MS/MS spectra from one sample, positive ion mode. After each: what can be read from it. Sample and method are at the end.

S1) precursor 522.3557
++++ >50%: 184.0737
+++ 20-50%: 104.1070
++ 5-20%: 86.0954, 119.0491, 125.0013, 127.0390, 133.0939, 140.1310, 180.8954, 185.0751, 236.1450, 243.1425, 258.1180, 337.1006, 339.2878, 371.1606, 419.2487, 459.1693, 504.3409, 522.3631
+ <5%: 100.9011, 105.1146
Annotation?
Fragments are those of a lysophosphatidylcholine. Mass fits LPC 18:1, C26H52NO7P, as [M+H]+. Retention time: 391 s.
Annotated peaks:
  339.2878 = C21H39O3+ loss of C5H14NO4P
  184.0737 = C5H15NO4P+
  127.0390 = C6H7O3+
  119.0491 = C8H7O+
  104.1070 = C5H14NO+
  86.0954 = C5H12N+

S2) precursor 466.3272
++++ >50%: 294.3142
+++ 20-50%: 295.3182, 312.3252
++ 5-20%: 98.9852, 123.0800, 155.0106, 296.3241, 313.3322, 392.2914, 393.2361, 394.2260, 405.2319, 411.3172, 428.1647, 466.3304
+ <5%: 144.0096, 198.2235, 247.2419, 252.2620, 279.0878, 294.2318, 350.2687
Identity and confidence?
Likely formula C23H48NO6P ([M+H]+, ion C23H49NO6P+). Estimated probability 0.91. Retention time: 419 s.
Structure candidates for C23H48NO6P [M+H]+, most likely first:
  CCCCCCCCC=CCCCCCCCCNCCOP(=O)(O)OCC(O)CO (in silico): 0.09
  something else: 0.91
Annotated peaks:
  466.3304 = precursor
  392.2914 = C20H43NO4P+ loss of C3H6O2
  350.2687 = C21H36NO3+ loss of C2H13O3P
  312.3252 = C20H42NO+ loss of C3H7O5P
  294.3142 = C20H40N+ loss of C3H9O6P
  247.2419 = C18H31+
  155.0106 = C3H8O5P+
  123.0800 = C8H11O+

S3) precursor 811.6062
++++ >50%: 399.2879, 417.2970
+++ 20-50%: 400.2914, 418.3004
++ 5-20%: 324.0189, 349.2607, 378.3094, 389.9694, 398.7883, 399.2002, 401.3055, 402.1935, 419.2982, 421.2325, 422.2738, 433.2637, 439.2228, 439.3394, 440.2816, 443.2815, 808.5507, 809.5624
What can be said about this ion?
Composition C48H84NaO8+; not identified further. Estimated probability 0.98. Retention time: 452 s.
Annotated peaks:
  443.2815 = C27H39O5+
  419.2982 = C22H43O7+
  417.2970 = C24H42NaO4+
  401.3055 = C26H41O3+

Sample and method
Source given for the study: Porites
Acquired on: maXis
Method: maXis QTOF
Data set: Coral Interface Metabolomics
MassIVE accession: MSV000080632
